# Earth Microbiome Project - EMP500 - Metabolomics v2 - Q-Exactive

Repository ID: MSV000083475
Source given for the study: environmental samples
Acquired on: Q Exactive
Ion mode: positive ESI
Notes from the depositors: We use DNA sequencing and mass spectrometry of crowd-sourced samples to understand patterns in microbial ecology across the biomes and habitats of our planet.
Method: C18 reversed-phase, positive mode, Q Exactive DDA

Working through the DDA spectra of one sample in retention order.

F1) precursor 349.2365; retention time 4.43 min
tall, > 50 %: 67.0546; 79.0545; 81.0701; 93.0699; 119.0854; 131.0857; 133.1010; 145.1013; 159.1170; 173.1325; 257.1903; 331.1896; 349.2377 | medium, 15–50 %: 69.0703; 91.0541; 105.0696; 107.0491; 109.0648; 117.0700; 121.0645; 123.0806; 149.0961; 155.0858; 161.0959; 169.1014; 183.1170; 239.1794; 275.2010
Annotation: Composition C21H33O4+; not identified further. Estimated probability 1.00.
Peaks:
- 349.2377 = precursor
- 275.2010 = C18H27O2+ (C3H6O2 lost)
- 257.1903 = C18H25O+ (C3H8O3 lost)
- 239.1794 = C18H23+
- 183.1170 = C14H15+
- 173.1325 = C13H17+
- 169.1014 = C13H13+
- 161.0959 = C11H13O+
- 159.1170 = C12H15+
- 155.0858 = C12H11+
- 149.0961 = C10H13O+
- 145.1013 = C11H13+
- 133.1010 = C10H13+
- 131.0857 = C10H11+
- 123.0806 = C8H11O+
- 121.0645 = C8H9O+
- 119.0854 = C9H11+
- 117.0700 = C9H9+
- 109.0648 = C7H9O+
- 107.0491 = C7H7O+
- 105.0696 = C8H9+
- 93.0699 = C7H9+
- 91.0541 = C7H7+
- 81.0701 = C6H9+
- 79.0545 = C6H7+
- 69.0703 = C5H9+
- 67.0546 = C5H7+

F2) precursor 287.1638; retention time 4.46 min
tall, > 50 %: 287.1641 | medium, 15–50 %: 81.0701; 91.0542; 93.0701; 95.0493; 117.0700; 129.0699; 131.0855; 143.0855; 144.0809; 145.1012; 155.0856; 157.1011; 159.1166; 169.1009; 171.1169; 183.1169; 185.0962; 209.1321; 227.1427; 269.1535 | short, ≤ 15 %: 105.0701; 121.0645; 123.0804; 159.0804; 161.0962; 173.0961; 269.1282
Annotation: Composition C18H23O3+; not identified further. Estimated probability 0.99.
Peaks:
- 287.1641 = precursor
- 269.1535 = C18H21O2+ (H2O lost)
- 227.1427 = C16H19O+ (C2H4O2 lost)
- 209.1321 = C16H17+ (C2H6O3 lost)
- 185.0962 = C13H13O+
- 183.1169 = C14H15+
- 173.0961 = C12H13O+
- 171.1169 = C13H15+
- 169.1009 = C13H13+
- 161.0962 = C11H13O+
- 159.1166 = C12H15+
- 159.0804 = C11H11O+
- 157.1011 = C12H13+
- 155.0856 = C12H11+
- 145.1012 = C11H13+
- 143.0855 = C11H11+
- 131.0855 = C10H11+
- 129.0699 = C10H9+
- 123.0804 = C8H11O+
- 121.0645 = C8H9O+
- 117.0700 = C9H9+
- 105.0701 = C8H9+
- 95.0493 = C6H7O+
- 93.0701 = C7H9+
- 91.0542 = C7H7+
- 81.0701 = C6H9+

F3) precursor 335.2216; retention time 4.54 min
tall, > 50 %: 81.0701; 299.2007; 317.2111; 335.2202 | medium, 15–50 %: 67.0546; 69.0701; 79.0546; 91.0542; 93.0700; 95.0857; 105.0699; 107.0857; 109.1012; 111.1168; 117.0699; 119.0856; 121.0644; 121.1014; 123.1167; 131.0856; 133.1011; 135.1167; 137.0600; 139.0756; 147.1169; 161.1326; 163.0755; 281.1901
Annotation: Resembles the [M+H-H2O]+ spectrum of FA 20:4;O (m/z 303.2319); the precursor differs by +O2. That gives C20H31O4+. The scaffold is a hypothesis.
Peaks:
- 335.2202 = precursor
- 317.2111 = C20H29O3+ (H2O lost)
- 299.2007 = C20H27O2+ (2 H2O lost)
- 163.0755 = C10H11O2+
- 161.1326 = C12H17+
- 147.1169 = C11H15+
- 139.0756 = C8H11O2+
- 137.0600 = C8H9O2+
- 135.1167 = C10H15+
- 133.1011 = C10H13+
- 131.0856 = C10H11+
- 123.1167 = C9H15+
- 121.1014 = C9H13+
- 119.0856 = C9H11+
- 117.0699 = C9H9+
- 109.1012 = C8H13+
- 107.0857 = C8H11+
- 105.0699 = C8H9+
- 95.0857 = C7H11+
- 93.0700 = C7H9+
- 91.0542 = C7H7+
- 81.0701 = C6H9+
- 79.0546 = C6H7+
- 69.0701 = C5H9+
- 67.0546 = C5H7+

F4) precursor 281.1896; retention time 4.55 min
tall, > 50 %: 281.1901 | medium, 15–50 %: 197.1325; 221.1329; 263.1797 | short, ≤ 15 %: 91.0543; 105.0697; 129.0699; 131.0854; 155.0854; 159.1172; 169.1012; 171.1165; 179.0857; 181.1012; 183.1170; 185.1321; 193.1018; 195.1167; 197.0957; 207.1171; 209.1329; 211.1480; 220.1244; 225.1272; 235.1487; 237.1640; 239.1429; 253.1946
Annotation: Composition C20H25O+; not identified further. Estimated probability 0.99.
Peaks:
- 281.1901 = precursor
- 263.1797 = C20H23+ (H2O lost)
- 253.1946 = C19H25+ (CO lost)
- 239.1429 = C17H19O+ (C3H6 lost)
- 237.1640 = C18H21+ (C2H4O lost)
- 235.1487 = C18H19+ (C2H6O lost)
- 225.1272 = C16H17O+ (C4H8 lost)
- 221.1329 = C17H17+ (C3H8O lost)
- 211.1480 = C16H19+ (C4H6O lost)
- 209.1329 = C16H17+ (C4H8O lost)
- 207.1171 = C16H15+ (C4H10O lost)
- 197.1325 = C15H17+ (C5H8O lost)
- 197.0957 = C14H13O+ (C6H12 lost)
- 195.1167 = C15H15+ (C5H10O lost)
- 193.1018 = C15H13+ (C5H12O lost)
- 185.1321 = C14H17+ (C6H8O lost)
- 183.1170 = C14H15+ (C6H10O lost)
- 181.1012 = C14H13+
- 179.0857 = C14H11+
- 171.1165 = C13H15+
- 169.1012 = C13H13+
- 159.1172 = C12H15+
- 155.0854 = C12H11+
- 131.0854 = C10H11+
- 129.0699 = C10H9+
- 105.0697 = C8H9+
- 91.0543 = C7H7+

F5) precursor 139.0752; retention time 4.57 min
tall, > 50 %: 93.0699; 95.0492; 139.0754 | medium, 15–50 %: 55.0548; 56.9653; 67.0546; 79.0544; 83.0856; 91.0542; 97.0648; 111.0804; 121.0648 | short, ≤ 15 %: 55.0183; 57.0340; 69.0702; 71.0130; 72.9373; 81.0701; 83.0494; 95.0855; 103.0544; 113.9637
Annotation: Composition C8H11O2+; not identified further. Estimated probability 1.00. Co-elutes with F3, which gives this ion as a fragment: possibly formed in the source.
Peaks:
- 139.0754 = precursor
- 121.0648 = C8H9O+ (H2O lost)
- 111.0804 = C7H11O+ (CO lost)
- 103.0544 = C8H7+ (2 H2O lost)
- 97.0648 = C6H9O+ (C2H2O lost)
- 95.0855 = C7H11+ (CO2 lost)
- 95.0492 = C6H7O+ (C2H4O lost)
- 93.0699 = C7H9+ (CH2O2 lost)
- 91.0542 = C7H7+ (CH4O2 lost)
- 83.0856 = C6H11+ (C2O2 lost)
- 83.0494 = C5H7O+ (C3H4O lost)
- 81.0701 = C6H9+ (C2H2O2 lost)
- 79.0544 = C6H7+ (C2H4O2 lost)
- 71.0130 = C3H3O2+ (C5H8 lost)
- 69.0702 = C5H9+ (C3H2O2 lost)
- 67.0546 = C5H7+ (C3H4O2 lost)
- 57.0340 = C3H5O+ (C5H6O lost)
- 55.0548 = C4H7+ (C4H4O2 lost)
- 55.0183 = C3H3O+ (C5H8O lost)

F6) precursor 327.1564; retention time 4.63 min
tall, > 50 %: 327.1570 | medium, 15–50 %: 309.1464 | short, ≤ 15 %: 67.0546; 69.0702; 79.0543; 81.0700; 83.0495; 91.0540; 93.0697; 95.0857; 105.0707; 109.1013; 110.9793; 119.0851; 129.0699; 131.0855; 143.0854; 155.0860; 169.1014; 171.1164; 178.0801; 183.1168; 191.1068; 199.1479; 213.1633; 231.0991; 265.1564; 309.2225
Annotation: C18H24NaO4+; most likely C18H24O4 as [M+Na]+. No structure assigned. Estimated probability 0.97.
Peaks:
- 327.1570 = precursor
- 309.1464 = C18H22NaO3+ (H2O lost)
- 265.1564 = C17H22NaO+ (CH2O3 lost)
- 231.0991 = C12H16NaO3+ (C6H8O lost)
- 213.1633 = C16H21+
- 199.1479 = C15H19+
- 191.1068 = C12H15O2+
- 183.1168 = C14H15+
- 171.1164 = C13H15+
- 169.1014 = C13H13+
- 155.0860 = C12H11+
- 143.0854 = C11H11+
- 131.0855 = C10H11+
- 129.0699 = C10H9+
- 119.0851 = C9H11+
- 109.1013 = C8H13+
- 105.0707 = C8H9+
- 95.0857 = C7H11+
- 93.0697 = C7H9+
- 91.0540 = C7H7+
- 83.0495 = C5H7O+
- 81.0700 = C6H9+
- 79.0543 = C6H7+
- 69.0702 = C5H9+
- 67.0546 = C5H7+

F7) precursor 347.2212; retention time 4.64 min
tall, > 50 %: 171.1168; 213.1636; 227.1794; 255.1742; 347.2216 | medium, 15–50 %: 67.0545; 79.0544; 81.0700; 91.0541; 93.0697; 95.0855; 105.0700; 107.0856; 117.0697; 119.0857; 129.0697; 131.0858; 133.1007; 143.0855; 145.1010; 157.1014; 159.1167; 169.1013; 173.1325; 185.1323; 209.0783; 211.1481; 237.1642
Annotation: Composition C21H31O4+; not identified further. Estimated probability 1.00.
Peaks:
- 347.2216 = precursor
- 255.1742 = C18H23O+ (C3H8O3 lost)
- 237.1642 = C18H21+
- 227.1794 = C17H23+
- 213.1636 = C16H21+
- 211.1481 = C16H19+
- 185.1323 = C14H17+
- 173.1325 = C13H17+
- 171.1168 = C13H15+
- 169.1013 = C13H13+
- 159.1167 = C12H15+
- 157.1014 = C12H13+
- 145.1010 = C11H13+
- 143.0855 = C11H11+
- 133.1007 = C10H13+
- 131.0858 = C10H11+
- 129.0697 = C10H9+
- 119.0857 = C9H11+
- 117.0697 = C9H9+
- 107.0856 = C8H11+
- 105.0700 = C8H9+
- 95.0855 = C7H11+
- 93.0697 = C7H9+
- 91.0541 = C7H7+
- 81.0700 = C6H9+
- 79.0544 = C6H7+
- 67.0545 = C5H7+

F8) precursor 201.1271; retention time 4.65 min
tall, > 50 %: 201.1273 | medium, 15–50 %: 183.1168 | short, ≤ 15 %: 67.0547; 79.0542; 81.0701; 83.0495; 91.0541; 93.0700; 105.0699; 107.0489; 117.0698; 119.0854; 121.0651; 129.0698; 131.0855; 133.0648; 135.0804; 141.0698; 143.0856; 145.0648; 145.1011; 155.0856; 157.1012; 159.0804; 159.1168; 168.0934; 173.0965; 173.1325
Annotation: Composition C14H17O+; not identified further. Estimated probability 0.99.
Peaks:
- 201.1273 = precursor
- 183.1168 = C14H15+ (H2O lost)
- 173.1325 = C13H17+ (CO lost)
- 173.0965 = C12H13O+ (C2H4 lost)
- 159.1168 = C12H15+ (C2H2O lost)
- 159.0804 = C11H11O+ (C3H6 lost)
- 157.1012 = C12H13+ (C2H4O lost)
- 155.0856 = C12H11+ (C2H6O lost)
- 145.1011 = C11H13+ (C3H4O lost)
- 145.0648 = C10H9O+ (C4H8 lost)
- 143.0856 = C11H11+ (C3H6O lost)
- 141.0698 = C11H9+ (C3H8O lost)
- 135.0804 = C9H11O+ (C5H6 lost)
- 133.0648 = C9H9O+ (C5H8 lost)
- 131.0855 = C10H11+ (C4H6O lost)
- 129.0698 = C10H9+ (C4H8O lost)
- 121.0651 = C8H9O+ (C6H8 lost)
- 119.0854 = C9H11+ (C5H6O lost)
- 117.0698 = C9H9+ (C5H8O lost)
- 107.0489 = C7H7O+ (C7H10 lost)
- 105.0699 = C8H9+ (C6H8O lost)
- 93.0700 = C7H9+
- 91.0541 = C7H7+
- 83.0495 = C5H7O+
- 81.0701 = C6H9+
- 79.0542 = C6H7+
- 67.0547 = C5H7+

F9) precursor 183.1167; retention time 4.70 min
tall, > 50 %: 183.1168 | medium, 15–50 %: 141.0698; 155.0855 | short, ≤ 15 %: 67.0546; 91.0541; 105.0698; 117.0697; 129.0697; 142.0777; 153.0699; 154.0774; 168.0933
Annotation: Composition C14H15+; not identified further. Estimated probability 1.00.
Peaks:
- 183.1168 = precursor
- 168.0933 = C13H12+•
- 155.0855 = C12H11+ (C2H4 lost)
- 153.0699 = C12H9+ (C2H6 lost)
- 141.0698 = C11H9+ (C3H6 lost)
- 129.0697 = C10H9+ (C4H6 lost)
- 117.0697 = C9H9+ (C5H6 lost)
- 105.0698 = C8H9+ (C6H6 lost)
- 91.0541 = C7H7+ (C7H8 lost)
- 67.0546 = C5H7+

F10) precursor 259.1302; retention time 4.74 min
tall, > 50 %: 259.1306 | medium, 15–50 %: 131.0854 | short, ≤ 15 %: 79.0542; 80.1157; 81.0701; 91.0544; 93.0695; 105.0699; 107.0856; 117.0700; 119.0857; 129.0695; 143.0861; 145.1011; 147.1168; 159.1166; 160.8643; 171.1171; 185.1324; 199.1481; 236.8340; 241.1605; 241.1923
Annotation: Composition C14H20NaO3+; not identified further. Another ion of the same compound would help confirm this. Estimated probability 0.93.
Peaks:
- 259.1306 = precursor
- 185.1324 = C14H17+ (H3NaO3 lost)
- 171.1171 = C13H15+ (CH5NaO3 lost)
- 159.1166 = C12H15+
- 147.1168 = C11H15+
- 145.1011 = C11H13+
- 143.0861 = C11H11+
- 131.0854 = C10H11+
- 129.0695 = C10H9+
- 119.0857 = C9H11+
- 117.0700 = C9H9+
- 107.0856 = C8H11+
- 105.0699 = C8H9+
- 93.0695 = C7H9+
- 91.0544 = C7H7+
- 81.0701 = C6H9+
- 79.0542 = C6H7+

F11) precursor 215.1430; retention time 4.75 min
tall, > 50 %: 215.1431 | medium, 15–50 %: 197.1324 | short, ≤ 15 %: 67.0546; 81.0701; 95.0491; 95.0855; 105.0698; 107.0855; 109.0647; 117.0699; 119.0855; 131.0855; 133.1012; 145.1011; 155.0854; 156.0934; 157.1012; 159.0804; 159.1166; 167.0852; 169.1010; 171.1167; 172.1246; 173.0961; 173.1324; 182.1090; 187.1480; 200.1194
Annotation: Composition C15H19O+; not identified further. Estimated probability 1.00.
Peaks:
- 215.1431 = precursor
- 200.1194 = C14H16O+•
- 197.1324 = C15H17+ (H2O lost)
- 187.1480 = C14H19+ (CO lost)
- 182.1090 = C14H14+•
- 173.1324 = C13H17+ (C2H2O lost)
- 173.0961 = C12H13O+ (C3H6 lost)
- 171.1167 = C13H15+ (C2H4O lost)
- 169.1010 = C13H13+ (C2H6O lost)
- 167.0852 = C13H11+ (C2H8O lost)
- 159.1166 = C12H15+ (C3H4O lost)
- 159.0804 = C11H11O+ (C4H8 lost)
- 157.1012 = C12H13+ (C3H6O lost)
- 156.0934 = C12H12+•
- 155.0854 = C12H11+ (C3H8O lost)
- 145.1011 = C11H13+ (C4H6O lost)
- 133.1012 = C10H13+ (C5H6O lost)
- 131.0855 = C10H11+ (C5H8O lost)
- 119.0855 = C9H11+ (C6H8O lost)
- 117.0699 = C9H9+ (C6H10O lost)
- 109.0647 = C7H9O+
- 107.0855 = C8H11+
- 105.0698 = C8H9+
- 95.0855 = C7H11+
- 95.0491 = C6H7O+
- 81.0701 = C6H9+
- 67.0546 = C5H7+

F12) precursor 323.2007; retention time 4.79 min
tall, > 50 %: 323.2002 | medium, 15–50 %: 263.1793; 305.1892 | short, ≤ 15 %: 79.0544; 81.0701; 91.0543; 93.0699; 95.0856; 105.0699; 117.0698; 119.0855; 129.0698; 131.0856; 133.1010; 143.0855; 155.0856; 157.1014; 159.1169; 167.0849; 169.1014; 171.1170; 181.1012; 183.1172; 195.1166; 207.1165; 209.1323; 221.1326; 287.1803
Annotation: Composition C22H27O2+; not identified further. Estimated probability 1.00.
Peaks:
- 323.2002 = precursor
- 305.1892 = C22H25O+ (H2O lost)
- 287.1803 = C22H23+ (2 H2O lost)
- 263.1793 = C20H23+ (C2H4O2 lost)
- 221.1326 = C17H17+
- 209.1323 = C16H17+
- 207.1165 = C16H15+
- 195.1166 = C15H15+
- 183.1172 = C14H15+
- 181.1012 = C14H13+
- 171.1170 = C13H15+
- 169.1014 = C13H13+
- 167.0849 = C13H11+
- 159.1169 = C12H15+
- 157.1014 = C12H13+
- 155.0856 = C12H11+
- 143.0855 = C11H11+
- 133.1010 = C10H13+
- 131.0856 = C10H11+
- 129.0698 = C10H9+
- 119.0855 = C9H11+
- 117.0698 = C9H9+
- 105.0699 = C8H9+
- 95.0856 = C7H11+
- 93.0699 = C7H9+
- 91.0543 = C7H7+
- 81.0701 = C6H9+
- 79.0544 = C6H7+

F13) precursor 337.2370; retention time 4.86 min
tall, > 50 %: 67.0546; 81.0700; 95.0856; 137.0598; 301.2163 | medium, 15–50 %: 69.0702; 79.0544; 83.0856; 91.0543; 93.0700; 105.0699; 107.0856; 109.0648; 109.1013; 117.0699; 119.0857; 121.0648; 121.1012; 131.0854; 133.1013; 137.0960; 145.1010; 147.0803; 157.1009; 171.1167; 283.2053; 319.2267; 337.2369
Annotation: Composition C20H33O4+; not identified further. Estimated probability 1.00.
Peaks:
- 337.2369 = precursor
- 319.2267 = C20H31O3+ (H2O lost)
- 301.2163 = C20H29O2+ (2 H2O lost)
- 283.2053 = C20H27O+ (3 H2O lost)
- 171.1167 = C13H15+
- 157.1009 = C12H13+
- 147.0803 = C10H11O+
- 145.1010 = C11H13+
- 137.0960 = C9H13O+
- 137.0598 = C8H9O2+
- 133.1013 = C10H13+
- 131.0854 = C10H11+
- 121.1012 = C9H13+
- 121.0648 = C8H9O+
- 119.0857 = C9H11+
- 117.0699 = C9H9+
- 109.1013 = C8H13+
- 109.0648 = C7H9O+
- 107.0856 = C8H11+
- 105.0699 = C8H9+
- 95.0856 = C7H11+
- 93.0700 = C7H9+
- 91.0543 = C7H7+
- 83.0856 = C6H11+
- 81.0700 = C6H9+
- 79.0544 = C6H7+
- 69.0702 = C5H9+
- 67.0546 = C5H7+

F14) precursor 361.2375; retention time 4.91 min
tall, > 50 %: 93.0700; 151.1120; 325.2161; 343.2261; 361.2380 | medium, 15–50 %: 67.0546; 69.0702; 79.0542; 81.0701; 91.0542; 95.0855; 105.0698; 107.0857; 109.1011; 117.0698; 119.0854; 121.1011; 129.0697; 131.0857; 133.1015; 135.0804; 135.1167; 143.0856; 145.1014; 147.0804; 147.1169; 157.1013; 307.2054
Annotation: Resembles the [M+H-H2O]+ spectrum of FA 20:4;O (m/z 303.2319); the precursor differs by +C2H2O2. Ion formula C22H33O4+. The formula is firmer than the structure.
Peaks:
- 361.2380 = precursor
- 343.2261 = C22H31O3+ (H2O lost)
- 325.2161 = C22H29O2+ (2 H2O lost)
- 157.1013 = C12H13+
- 147.1169 = C11H15+
- 145.1014 = C11H13+
- 143.0856 = C11H11+
- 135.1167 = C10H15+
- 133.1015 = C10H13+
- 131.0857 = C10H11+
- 129.0697 = C10H9+
- 121.1011 = C9H13+
- 119.0854 = C9H11+
- 117.0698 = C9H9+
- 109.1011 = C8H13+
- 107.0857 = C8H11+
- 105.0698 = C8H9+
- 95.0855 = C7H11+
- 93.0700 = C7H9+
- 91.0542 = C7H7+
- 81.0701 = C6H9+
- 79.0542 = C6H7+
- 69.0702 = C5H9+
- 67.0546 = C5H7+

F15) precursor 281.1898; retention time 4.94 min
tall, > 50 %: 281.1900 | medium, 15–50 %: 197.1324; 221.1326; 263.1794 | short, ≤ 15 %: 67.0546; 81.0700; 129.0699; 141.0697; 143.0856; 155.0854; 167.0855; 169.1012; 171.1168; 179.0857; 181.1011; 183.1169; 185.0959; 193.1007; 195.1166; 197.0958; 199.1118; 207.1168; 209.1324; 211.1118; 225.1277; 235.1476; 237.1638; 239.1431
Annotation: Composition C20H25O+; not identified further. Estimated probability 0.99.
Peaks:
- 281.1900 = precursor
- 263.1794 = C20H23+ (H2O lost)
- 239.1431 = C17H19O+ (C3H6 lost)
- 237.1638 = C18H21+ (C2H4O lost)
- 235.1476 = C18H19+ (C2H6O lost)
- 225.1277 = C16H17O+ (C4H8 lost)
- 221.1326 = C17H17+ (C3H8O lost)
- 211.1118 = C15H15O+ (C5H10 lost)
- 209.1324 = C16H17+ (C4H8O lost)
- 207.1168 = C16H15+ (C4H10O lost)
- 199.1118 = C14H15O+ (C6H10 lost)
- 197.1324 = C15H17+ (C5H8O lost)
- 197.0958 = C14H13O+ (C6H12 lost)
- 195.1166 = C15H15+ (C5H10O lost)
- 193.1007 = C15H13+ (C5H12O lost)
- 185.0959 = C13H13O+ (C7H12 lost)
- 183.1169 = C14H15+ (C6H10O lost)
- 181.1011 = C14H13+
- 179.0857 = C14H11+
- 171.1168 = C13H15+
- 169.1012 = C13H13+
- 167.0855 = C13H11+
- 155.0854 = C12H11+
- 143.0856 = C11H11+
- 141.0697 = C11H9+
- 129.0699 = C10H9+
- 81.0700 = C6H9+
- 67.0546 = C5H7+

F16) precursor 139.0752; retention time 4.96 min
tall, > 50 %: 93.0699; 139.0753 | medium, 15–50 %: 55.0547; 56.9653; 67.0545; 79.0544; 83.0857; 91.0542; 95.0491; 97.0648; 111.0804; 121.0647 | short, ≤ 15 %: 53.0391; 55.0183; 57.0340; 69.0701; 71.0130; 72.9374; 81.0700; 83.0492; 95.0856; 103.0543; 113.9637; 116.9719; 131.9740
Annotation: Composition C8H11O2+; not identified further. Estimated probability 1.00.
Peaks:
- 139.0753 = precursor
- 121.0647 = C8H9O+ (H2O lost)
- 111.0804 = C7H11O+ (CO lost)
- 103.0543 = C8H7+ (2 H2O lost)
- 97.0648 = C6H9O+ (C2H2O lost)
- 95.0856 = C7H11+ (CO2 lost)
- 95.0491 = C6H7O+ (C2H4O lost)
- 93.0699 = C7H9+ (CH2O2 lost)
- 91.0542 = C7H7+ (CH4O2 lost)
- 83.0857 = C6H11+ (C2O2 lost)
- 83.0492 = C5H7O+ (C3H4O lost)
- 81.0700 = C6H9+ (C2H2O2 lost)
- 79.0544 = C6H7+ (C2H4O2 lost)
- 71.0130 = C3H3O2+ (C5H8 lost)
- 69.0701 = C5H9+ (C3H2O2 lost)
- 67.0545 = C5H7+ (C3H4O2 lost)
- 57.0340 = C3H5O+ (C5H6O lost)
- 55.0547 = C4H7+ (C4H4O2 lost)
- 55.0183 = C3H3O+ (C5H8O lost)
- 53.0391 = C4H5+ (C4H6O2 lost)

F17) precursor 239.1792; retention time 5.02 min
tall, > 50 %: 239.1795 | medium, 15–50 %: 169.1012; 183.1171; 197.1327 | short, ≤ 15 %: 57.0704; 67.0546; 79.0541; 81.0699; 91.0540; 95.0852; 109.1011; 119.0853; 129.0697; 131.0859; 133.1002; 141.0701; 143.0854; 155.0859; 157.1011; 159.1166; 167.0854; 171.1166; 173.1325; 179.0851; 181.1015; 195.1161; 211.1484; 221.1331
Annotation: Composition C18H23+; not identified further. Estimated probability 0.98.
Peaks:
- 239.1795 = precursor
- 211.1484 = C16H19+ (C2H4 lost)
- 197.1327 = C15H17+ (C3H6 lost)
- 195.1161 = C15H15+ (C3H8 lost)
- 183.1171 = C14H15+ (C4H8 lost)
- 181.1015 = C14H13+ (C4H10 lost)
- 173.1325 = C13H17+ (C5H6 lost)
- 171.1166 = C13H15+ (C5H8 lost)
- 169.1012 = C13H13+ (C5H10 lost)
- 167.0854 = C13H11+ (C5H12 lost)
- 159.1166 = C12H15+ (C6H8 lost)
- 157.1011 = C12H13+ (C6H10 lost)
- 155.0859 = C12H11+ (C6H12 lost)
- 143.0854 = C11H11+ (C7H12 lost)
- 141.0701 = C11H9+ (C7H14 lost)
- 133.1002 = C10H13+
- 131.0859 = C10H11+
- 129.0697 = C10H9+
- 119.0853 = C9H11+
- 109.1011 = C8H13+
- 95.0852 = C7H11+
- 91.0540 = C7H7+
- 81.0699 = C6H9+
- 79.0541 = C6H7+
- 67.0546 = C5H7+
- 57.0704 = C4H9+

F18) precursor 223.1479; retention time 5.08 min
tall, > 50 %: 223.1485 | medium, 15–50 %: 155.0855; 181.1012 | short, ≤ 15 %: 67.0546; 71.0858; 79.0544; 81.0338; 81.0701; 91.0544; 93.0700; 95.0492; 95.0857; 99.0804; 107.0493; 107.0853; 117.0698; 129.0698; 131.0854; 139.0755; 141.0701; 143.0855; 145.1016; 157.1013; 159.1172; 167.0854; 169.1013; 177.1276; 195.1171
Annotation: Composition C17H19+; not identified further. Estimated probability 0.99.
Peaks:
- 223.1485 = precursor
- 195.1171 = C15H15+ (C2H4 lost)
- 181.1012 = C14H13+ (C3H6 lost)
- 169.1013 = C13H13+ (C4H6 lost)
- 167.0854 = C13H11+ (C4H8 lost)
- 159.1172 = C12H15+ (C5H4 lost)
- 157.1013 = C12H13+ (C5H6 lost)
- 155.0855 = C12H11+ (C5H8 lost)
- 145.1016 = C11H13+ (C6H6 lost)
- 143.0855 = C11H11+ (C6H8 lost)
- 141.0701 = C11H9+ (C6H10 lost)
- 131.0854 = C10H11+ (C7H8 lost)
- 129.0698 = C10H9+ (C7H10 lost)
- 117.0698 = C9H9+
- 107.0853 = C8H11+
- 95.0857 = C7H11+
- 93.0700 = C7H9+
- 91.0544 = C7H7+
- 81.0701 = C6H9+
- 79.0544 = C6H7+
- 71.0858 = C5H11+
- 67.0546 = C5H7+

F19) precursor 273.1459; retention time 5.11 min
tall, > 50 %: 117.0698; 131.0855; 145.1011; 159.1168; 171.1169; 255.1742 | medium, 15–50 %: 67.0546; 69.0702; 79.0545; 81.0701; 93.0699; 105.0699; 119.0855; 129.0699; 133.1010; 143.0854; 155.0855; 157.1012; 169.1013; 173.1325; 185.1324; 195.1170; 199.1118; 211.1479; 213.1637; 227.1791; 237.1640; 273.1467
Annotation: C15H22NaO3+; most likely C15H22O3 as [M+Na]+. No structure assigned. Estimated probability 0.94.
Peaks:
- 273.1467 = precursor
- 199.1118 = C14H15O+ (CH7NaO2 lost)
- 195.1170 = C15H15+ (H7NaO3 lost)
- 185.1324 = C14H17+ (CH5NaO3 lost)
- 173.1325 = C13H17+
- 171.1169 = C13H15+
- 169.1013 = C13H13+
- 159.1168 = C12H15+
- 157.1012 = C12H13+
- 155.0855 = C12H11+
- 145.1011 = C11H13+
- 143.0854 = C11H11+
- 133.1010 = C10H13+
- 131.0855 = C10H11+
- 129.0699 = C10H9+
- 119.0855 = C9H11+
- 117.0698 = C9H9+
- 105.0699 = C8H9+
- 93.0699 = C7H9+
- 81.0701 = C6H9+
- 79.0545 = C6H7+
- 69.0702 = C5H9+
- 67.0546 = C5H7+

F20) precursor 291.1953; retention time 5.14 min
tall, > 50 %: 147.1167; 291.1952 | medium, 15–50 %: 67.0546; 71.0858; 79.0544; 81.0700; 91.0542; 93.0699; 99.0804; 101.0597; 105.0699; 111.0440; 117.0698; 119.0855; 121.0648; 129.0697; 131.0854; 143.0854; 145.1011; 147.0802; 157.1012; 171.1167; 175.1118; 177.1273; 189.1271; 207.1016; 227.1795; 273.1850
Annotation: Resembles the [M+H-H2O]+ spectrum of Prostaglandin A1 (CCCCCC(O)C=CC1C=CC(=O)C1CCCCCCC(=O)O, m/z 319.2268); the precursor differs by -C2H4. That gives C18H27O3+. Treat the relationship as a lead only.
Peaks:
- 291.1952 = precursor
- 273.1850 = C18H25O2+ (H2O lost)
- 227.1795 = C17H23+ (CH2O2 + H2O lost)
- 189.1271 = C13H17O+
- 175.1118 = C12H15O+
- 171.1167 = C13H15+
- 157.1012 = C12H13+
- 147.1167 = C11H15+
- 147.0802 = C10H11O+
- 145.1011 = C11H13+
- 143.0854 = C11H11+
- 131.0854 = C10H11+
- 129.0697 = C10H9+
- 121.0648 = C8H9O+
- 119.0855 = C9H11+
- 117.0698 = C9H9+
- 105.0699 = C8H9+
- 93.0699 = C7H9+
- 91.0542 = C7H7+
- 81.0700 = C6H9+
- 79.0544 = C6H7+
- 67.0546 = C5H7+

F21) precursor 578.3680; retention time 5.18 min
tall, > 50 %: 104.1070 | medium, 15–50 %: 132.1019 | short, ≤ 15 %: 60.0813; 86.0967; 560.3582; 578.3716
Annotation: Best ion formula, uncertain: C32H52NO8+. Estimated probability 0.52.
Peaks:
- 578.3716 = precursor
- 560.3582 = C32H50NO7+ (H2O lost)
- 132.1019 = C6H14NO2+
- 104.1070 = C5H14NO+
- 86.0967 = C5H12N+
- 60.0813 = C3H10N+

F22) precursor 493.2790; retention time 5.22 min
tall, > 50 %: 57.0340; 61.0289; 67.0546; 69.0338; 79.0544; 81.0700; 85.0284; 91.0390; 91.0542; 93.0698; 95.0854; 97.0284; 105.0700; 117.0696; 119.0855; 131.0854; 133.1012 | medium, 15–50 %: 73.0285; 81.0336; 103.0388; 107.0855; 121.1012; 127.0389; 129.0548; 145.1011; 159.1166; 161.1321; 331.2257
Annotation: Composition C27H41O8+; not identified further. Estimated probability 0.97.
Peaks:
- 331.2257 = C21H31O3+
- 161.1321 = C12H17+
- 159.1166 = C12H15+
- 145.1011 = C11H13+
- 133.1012 = C10H13+
- 131.0854 = C10H11+
- 129.0548 = C6H9O3+
- 127.0389 = C6H7O3+
- 121.1012 = C9H13+
- 119.0855 = C9H11+
- 117.0696 = C9H9+
- 107.0855 = C8H11+
- 105.0700 = C8H9+
- 103.0388 = C4H7O3+
- 97.0284 = C5H5O2+
- 95.0854 = C7H11+
- 93.0698 = C7H9+
- 91.0542 = C7H7+
- 91.0390 = C3H7O3+
- 85.0284 = C4H5O2+
- 81.0700 = C6H9+
- 81.0336 = C5H5O+
- 79.0544 = C6H7+
- 73.0285 = C3H5O2+
- 69.0338 = C4H5O+
- 67.0546 = C5H7+
- 61.0289 = C2H5O2+
- 57.0340 = C3H5O+
